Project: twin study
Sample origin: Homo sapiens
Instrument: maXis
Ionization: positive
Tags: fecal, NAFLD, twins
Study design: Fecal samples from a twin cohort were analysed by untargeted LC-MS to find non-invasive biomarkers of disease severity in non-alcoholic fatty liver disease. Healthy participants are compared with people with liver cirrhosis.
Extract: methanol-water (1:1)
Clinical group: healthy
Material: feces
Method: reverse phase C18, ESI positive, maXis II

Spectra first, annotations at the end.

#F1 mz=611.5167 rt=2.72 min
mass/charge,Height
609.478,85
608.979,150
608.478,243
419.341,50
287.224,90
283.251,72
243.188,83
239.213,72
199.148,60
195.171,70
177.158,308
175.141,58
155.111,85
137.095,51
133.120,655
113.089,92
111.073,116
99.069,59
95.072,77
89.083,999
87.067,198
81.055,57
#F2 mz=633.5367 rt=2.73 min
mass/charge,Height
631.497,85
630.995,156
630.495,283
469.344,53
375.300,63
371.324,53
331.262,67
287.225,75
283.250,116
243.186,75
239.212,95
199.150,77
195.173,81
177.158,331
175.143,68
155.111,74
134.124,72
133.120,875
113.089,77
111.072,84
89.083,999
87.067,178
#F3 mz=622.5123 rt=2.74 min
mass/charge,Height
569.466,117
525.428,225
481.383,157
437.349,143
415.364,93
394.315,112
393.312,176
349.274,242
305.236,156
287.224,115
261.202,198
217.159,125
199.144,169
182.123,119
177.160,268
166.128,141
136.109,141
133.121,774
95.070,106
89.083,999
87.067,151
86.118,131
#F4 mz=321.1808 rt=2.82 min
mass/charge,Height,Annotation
321.180,261,C17H25N2O4+ (precursor)
304.175,99,
303.170,531,C17H23N2O3+ (H2O lost)
294.189,51,
293.186,273,C16H25N2O3+ (CO lost)
276.178,90,
275.175,358,C16H23N2O2+ (CH2O2 lost)
261.158,91,C15H21N2O2+ (C2H4O2 lost)
233.164,69,C14H21N2O+ (C3H4O3 lost)
197.099,57,
196.097,510,C10H14NO3+
179.088,78,
178.086,638,C10H12NO2+
169.105,111,
168.102,999,C9H14NO2+
150.091,446,C9H12NO+
136.075,257,C8H10NO+
126.091,371,C7H12NO+
108.080,326,C7H10N+
83.086,127,C6H11+
#F5 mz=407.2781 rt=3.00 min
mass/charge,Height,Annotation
389.266,261,C24H37O4+ (H2O lost)
372.260,154,
371.257,913,C24H35O3+ (2 H2O lost)
354.248,159,
353.247,999,C24H33O2+ (3 H2O lost)
343.263,101,C23H35O2+ (CH2O2 + H2O lost)
335.234,150,C24H31O+ (H8O4 lost)
327.229,43,
325.252,160,C23H33O+ (CH6O4 lost)
307.243,105,C23H31+
271.171,61,
245.154,89,C16H21O2+
243.135,105,
213.163,62,C16H21+
201.162,44,
199.146,67,
197.130,52,
161.132,55,C12H17+
159.116,70,C12H15+
147.116,97,C11H15+
145.099,69,
107.085,59,C8H11+
#F6 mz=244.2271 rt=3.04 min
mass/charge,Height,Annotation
244.227,999,C14H30NO2+ (precursor)
240.117,20,
227.200,81,C14H27O2+ (NH3 lost)
226.215,13,C14H28NO+ (H2O lost)
210.194,30,
209.188,122,C14H25O+ (H2O + NH3 lost)
194.121,7,
192.182,9,
191.181,113,
185.153,14,C11H21O2+ (C3H9N lost)
171.138,9,C10H19O2+ (C4H11N lost)
167.180,24,C12H23+ (C2H7NO2 lost)
167.143,13,C11H19O+ (C3H11NO lost)
157.124,8,
149.131,13,C11H17+ (C3H13NO2 lost)
125.128,11,
125.097,12,C8H13O+
111.076,9,
99.079,7,C6H11O+
95.084,9,
93.067,9,
83.085,12,C6H11+
#F7 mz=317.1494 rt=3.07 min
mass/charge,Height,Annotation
300.141,183,
299.136,393,C17H19N2O3+ (H2O lost)
290.158,126,
289.155,954,C16H21N2O3+ (CO lost)
272.149,145,C16H20N2O2+•
271.143,652,C16H19N2O2+ (CH2O2 lost)
258.131,246,
257.129,604,C15H17N2O2+ (C2H4O2 lost)
255.145,103,
230.135,120,
229.134,999,C14H17N2O+ (C3H4O3 lost)
227.113,89,
213.104,176,
212.111,136,
201.141,204,
198.126,86,
187.117,105,
186.117,102,
174.092,112,C11H12NO+
173.107,149,C11H13N2+
171.092,121,C11H11N2+
134.059,118,C8H8NO+
#F8 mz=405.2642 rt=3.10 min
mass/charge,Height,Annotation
388.256,52,
387.252,234,C24H35O4+ (H2O lost)
371.256,101,
370.245,183,
369.242,999,C24H33O3+ (2 H2O lost)
353.246,50,
352.236,71,
351.232,432,C24H31O2+ (3 H2O lost)
342.251,56,
341.249,293,
333.223,90,
323.238,150,C23H31O+ (CH6O4 lost)
279.233,86,
245.154,65,
243.141,44,
229.158,51,
227.142,42,
209.132,47,
199.148,46,C15H19+
159.118,71,
145.100,60,
135.080,46,
#F9 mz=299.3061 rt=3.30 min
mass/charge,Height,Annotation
299.306,999,C18H39N2O+ (precursor)
297.256,30,
283.282,95,
282.279,680,C18H36NO+ (NH3 lost)
277.110,36,
266.247,31,
265.251,102,
258.122,28,
257.254,28,
247.250,87,
205.191,28,
166.090,38,
121.103,32,
111.115,38,
107.056,30,
97.092,28,
95.085,41,C7H11+
#F10 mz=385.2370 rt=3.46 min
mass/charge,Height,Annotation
385.237,138,C24H33O4+ (precursor)
371.259,107,
368.230,330,
367.226,999,C24H31O3+ (H2O lost)
350.221,86,
349.216,348,C24H29O2+ (2 H2O lost)
339.230,82,C23H31O2+ (CH2O2 lost)
331.202,164,
322.224,76,
321.221,287,C23H29O+ (CH2O2 + H2O lost)
233.153,77,C15H21O2+
227.143,70,C16H19O+
225.127,92,C16H17O+
207.137,84,C13H19O2+
189.127,78,C13H17O+
187.148,65,C14H19+
173.095,171,C12H13O+
171.081,64,C12H11O+
161.096,74,C11H13O+
147.081,140,C10H11O+
135.080,148,C9H11O+
121.064,195,C8H9O+
#F11 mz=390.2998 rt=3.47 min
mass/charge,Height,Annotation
390.299,540,C24H40NO3+ (precursor)
374.279,242,
373.273,568,C24H37O3+ (NH3 lost)
372.259,203,
371.257,745,
356.263,261,
355.262,999,C24H35O2+ (H2O + NH3 lost)
354.254,219,C24H34O2+•
353.247,718,
337.247,231,
335.240,397,
309.256,593,C23H33+ (CH7NO3 lost)
199.148,258,C15H19+
187.155,189,
185.131,302,
181.118,221,
157.100,258,C12H13+
145.101,570,C11H13+
133.101,182,C10H13+
131.086,307,C10H11+
121.099,328,
109.101,226,C8H13+
#F12 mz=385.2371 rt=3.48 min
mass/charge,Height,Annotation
371.259,317,
368.229,334,
367.227,999,C24H31O3+ (H2O lost)
353.251,141,
350.217,157,
349.216,567,C24H29O2+ (2 H2O lost)
331.207,162,C24H27O+ (3 H2O lost)
325.250,157,
321.221,254,C23H29O+ (CH2O2 + H2O lost)
207.138,131,C13H19O2+
173.096,293,C12H13O+
171.080,249,C12H11O+
161.131,150,
161.095,163,C11H13O+
159.080,146,C11H11O+
147.117,163,C11H15+
147.079,395,C10H11O+
135.079,263,C9H11O+
121.065,372,C8H9O+
119.085,142,C9H11+
105.070,123,C8H9+
101.059,129,C5H9O2+

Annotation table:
F1 (611.5167): Not annotated.
F2 (633.5367): Unassigned.
F3 (622.5123): No annotation.
F4 (321.1808): Ion C17H25N2O4+, likely [M+H]+ of C17H24N2O4; structure open. (p = 0.92)
F5 (407.2781): Formula C24H38O5, ion [M+H]+. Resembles 3-alpha-7-beta-12-keto (CC(CCC(=O)O)C1CCC2C3C(O)CC4CC(O)CCC4(C)C3CC(=O)C12C) but not peak for peak; possibly an isomer. Belongs to Steroids and steroid derivatives.
F6 (244.2271): Ion formula C14H30NO2+; adduct and structure open.
F7 (317.1494): Ion C17H21N2O4+, likely [M+H]+ of C17H20N2O4; structure open. Class: Tetrapyrroles and derivatives.
Ranked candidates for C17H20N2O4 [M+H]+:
  CCC1=C(C)C(=O)NC1=Cc1[nH]c(C=O)c(CCC(=O)O)c1C (in silico), p=0.11
  CCC1=C(C)C(=Cc2[nH]c(C=O)c(CCC(=O)O)c2C)NC1=O (in silico), p=0.05
  none of these, p=0.84
F8 (405.2642): C24H36O5, [M+H]+: 3a-7,12-diketo-cholanic-acid or an isomer (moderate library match). CC(CCC(=O)O)C1CCC2C3C(=O)CC4CC(O)CCC4(C)C3CC(=O)C12C Ambiguous: CC(CCC(=O)O)C1CCC2C3C(=O)C(=O)C4CC(O)CCC4(C)C3CCC12C fits too. Class: Lipids and lipid-like molecules / Steroids and steroid derivatives.
F9 (299.3061): Ion C18H39N2O+, likely [M+H]+ of C18H38N2O; structure open. (p = 0.93).
Ranked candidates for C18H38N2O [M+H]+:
  N-(2-aminoethyl)hexadecanamide, CCCCCCCCCCCCCCCC(=O)NCCN, p=0.10
  N-(4-aminobutyl)tetradecanamide, CCCCCCCCCCCCCC(=O)NCCCCN, p=0.04
  none of these, p=0.86
F10 (385.2370): Ion C24H33O4+, likely [M+H]+ of C24H32O4; structure open.
Ranked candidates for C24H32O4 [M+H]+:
  CC(CCC(=O)O)C1CCC2C3CCC4=CC(=O)C=CC4(C)C3CC(=O)C12C, p=0.29
  CC12C=CC(=O)C=C1CCC1C2CCC2(C)C1C1CCC1C2(O)CCC(=O)O, p=0.07
  none of these, p=0.64
F11 (390.2998): Ion formula C24H40NO3+; adduct and structure open. Class: Steroids and steroid derivatives. (p = 0.99)
F12 (385.2371): Ion C24H33O4+, likely [M+H]+ of C24H32O4; structure open. (p = 0.92).
Ranked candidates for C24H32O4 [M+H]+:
  CC(CCC(=O)O)C1CCC2C3CCC4=CC(=O)C=CC4(C)C3CC(=O)C12C, p=0.29
  CC12C=CC(=O)C=C1CCC1C2CCC2(C)C1C1CCC1C2(O)CCC(=O)O, p=0.07
  none of these, p=0.64
